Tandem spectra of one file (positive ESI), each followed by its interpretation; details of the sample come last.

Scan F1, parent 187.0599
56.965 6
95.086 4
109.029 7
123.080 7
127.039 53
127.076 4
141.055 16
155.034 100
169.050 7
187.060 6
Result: C8H11O5+; most likely C8H10O5 as [M+H]+. No structure assigned. Estimated probability 0.98. It comes off at 70 s.
Peaks:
- 109.029 = C6H5O2+ (C2H6O3 lost)
- 127.039 = C6H7O3+ (C2H4O2 lost)
- 141.055 = C7H9O3+ (CH2O2 lost)
- 155.034 = C7H7O4+ (CH4O lost)
- 169.050 = C8H9O4+ (H2O lost)
- 187.060 = C8H11O5+ (precursor)
Chance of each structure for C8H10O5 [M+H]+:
- 5,6-dimethoxybenzene-1,2,4-triol, COc1c(O)cc(O)c(O)c1OC, p=0.08
- 3,6-dimethoxybenzene-1,2,4-triol, COc1cc(O)c(OC)c(O)c1O (in silico), p=0.07
- 2,4-dimethoxybenzene-1,3,5-triol, COc1c(O)cc(O)c(OC)c1O, p=0.04
- 4R-Talactone B, COC(=O)CC1=C(O)C(=O)OC1C, p=0.04
- something else, p=0.77

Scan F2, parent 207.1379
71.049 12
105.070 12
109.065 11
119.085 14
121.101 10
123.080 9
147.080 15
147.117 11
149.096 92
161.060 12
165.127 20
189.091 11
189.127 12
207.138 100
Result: Ion formula C13H19O2+; adduct and structure open. Estimated probability 1.00. It comes off at 72 s.
Peaks:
- 71.049 = C4H7O+ (C9H12O lost)
- 105.070 = C8H9+ (C5H10O2 lost)
- 109.065 = C7H9O+ (C6H10O lost)
- 119.085 = C9H11+ (C4H8O2 lost)
- 121.101 = C9H13+ (C4H6O2 lost)
- 123.080 = C8H11O+ (C5H8O lost)
- 147.080 = C10H11O+ (C3H8O lost)
- 147.117 = C11H15+ (C2H4O2 lost)
- 149.096 = C10H13O+ (C3H6O lost)
- 165.127 = C11H17O+ (C2H2O lost)
- 189.127 = C13H17O+ (H2O lost)
- 207.138 = C13H19O2+ (precursor)

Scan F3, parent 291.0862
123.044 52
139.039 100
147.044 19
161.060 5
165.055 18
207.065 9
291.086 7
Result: epicatechin, C15H14O6, [M+H]+, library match (level 2). SMILES Oc1cc(O)c2c(c1)OC(c1ccc(O)c(O)c1)C(O)C2 The spectrum does not separate it from 3`,4,4`,5,7-Pentahydroxyflavan (Oc1cc(O)c2c(c1)OC(c1ccc(O)c(O)c1)CC2O). Compound class: Phenylpropanoids and polyketides > Flavonoids. It comes off at 72 s.
Peaks:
- 123.044 = C7H7O2+ (C8H8O4 lost)
- 139.039 = C7H7O3+ (C8H8O3 lost)
- 147.044 = C9H7O2+ (C6H8O4 lost)
- 161.060 = C10H9O2+ (C5H6O4 lost)
- 165.055 = C9H9O3+ (C6H6O3 lost)
- 207.065 = C11H11O4+ (C4H4O2 lost)
- 291.086 = C15H15O6+ (precursor)

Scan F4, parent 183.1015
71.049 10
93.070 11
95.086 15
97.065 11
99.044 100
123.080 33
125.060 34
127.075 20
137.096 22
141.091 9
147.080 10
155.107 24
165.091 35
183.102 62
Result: C10H15O3+; most likely C10H14O3 as [M+H]+. No structure assigned. Estimated probability 0.82. It comes off at 74 s.
Peaks:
- 71.049 = C4H7O+ (C6H8O2 lost)
- 93.070 = C7H9+ (C3H6O3 lost)
- 95.086 = C7H11+ (C3H4O3 lost)
- 97.065 = C6H9O+ (C4H6O2 lost)
- 99.044 = C5H7O2+ (C5H8O lost)
- 123.080 = C8H11O+ (C2H4O2 lost)
- 125.060 = C7H9O2+ (C3H6O lost)
- 127.075 = C7H11O2+ (C3H4O lost)
- 137.096 = C9H13O+ (CH2O2 lost)
- 141.091 = C8H13O2+ (C2H2O lost)
- 147.080 = C10H11O+ (2 H2O lost)
- 155.107 = C9H15O2+ (CO lost)
- 165.091 = C10H13O2+ (H2O lost)
- 183.102 = C10H15O3+ (precursor)

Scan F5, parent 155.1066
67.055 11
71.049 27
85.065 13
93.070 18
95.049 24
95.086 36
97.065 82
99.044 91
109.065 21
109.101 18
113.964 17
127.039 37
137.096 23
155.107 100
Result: Ion formula C9H15O2+; adduct and structure open. Estimated probability 1.00. Co-elutes with F4, which gives this ion as a fragment: possibly formed in the source. It comes off at 76 s.
Peaks:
- 67.055 = C5H7+ (C4H8O2 lost)
- 71.049 = C4H7O+ (C5H8O lost)
- 85.065 = C5H9O+ (C4H6O lost)
- 93.070 = C7H9+ (C2H6O2 lost)
- 95.049 = C6H7O+ (C3H8O lost)
- 95.086 = C7H11+ (C2H4O2 lost)
- 97.065 = C6H9O+ (C3H6O lost)
- 99.044 = C5H7O2+ (C4H8 lost)
- 109.065 = C7H9O+ (C2H6O lost)
- 109.101 = C8H13+ (CH2O2 lost)
- 137.096 = C9H13O+ (H2O lost)
- 155.107 = C9H15O2+ (precursor)

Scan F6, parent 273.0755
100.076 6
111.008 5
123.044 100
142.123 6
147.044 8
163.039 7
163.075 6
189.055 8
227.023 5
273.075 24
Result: Ion formula C15H13O5+; adduct and structure open. Estimated probability 1.00. It comes off at 77 s.
Peaks:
- 111.008 = C5H3O3+ (C10H10O2 lost)
- 123.044 = C7H7O2+ (C8H6O3 lost)
- 147.044 = C9H7O2+ (C6H6O3 lost)
- 163.039 = C9H7O3+ (C6H6O2 lost)
- 189.055 = C11H9O3+ (C4H4O2 lost)
- 273.075 = C15H13O5+ (precursor)

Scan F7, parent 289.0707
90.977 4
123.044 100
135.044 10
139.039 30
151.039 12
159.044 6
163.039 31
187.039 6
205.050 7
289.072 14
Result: C15H13O6+; most likely C15H12O6 as [M+H]+. No structure assigned. Estimated probability 0.95. It comes off at 78 s.
Peaks:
- 123.044 = C7H7O2+ (C8H6O4 lost)
- 135.044 = C8H7O2+ (C7H6O4 lost)
- 139.039 = C7H7O3+ (C8H6O3 lost)
- 151.039 = C8H7O3+ (C7H6O3 lost)
- 159.044 = C10H7O2+ (C5H6O4 lost)
- 163.039 = C9H7O3+ (C6H6O3 lost)
- 187.039 = C11H7O3+ (C4H6O3 lost)
- 205.050 = C11H9O4+ (C4H4O2 lost)
- 289.072 = C15H13O6+ (precursor)
Chance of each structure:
- O=C1Cc2c(O)cc(O)cc2OC1c1ccc(O)c(O)c1 as [M+H]+, p=0.10
- Leucocyanidin, Oc1cc(O)c2c(c1)OC(c1ccc(O)c(O)c1)C(O)C2O as [M+H-H2O]+, p=0.06
- something else, p=0.84

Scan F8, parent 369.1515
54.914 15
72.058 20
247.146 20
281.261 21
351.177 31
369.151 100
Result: Unassigned. It comes off at 80 s.

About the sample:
Sample origin: Homo sapiens
Instrument: Q Exactive
Run details: extract: ethanol-water (9:1); clinical group: Staphylococcus aureus device infection; treatment: bacteriophage therapy with antibiotics; material: feces swab; time: day 9; method: C18 reverse phase, positive ESI, Q Exactive
Study: Bacteriophage
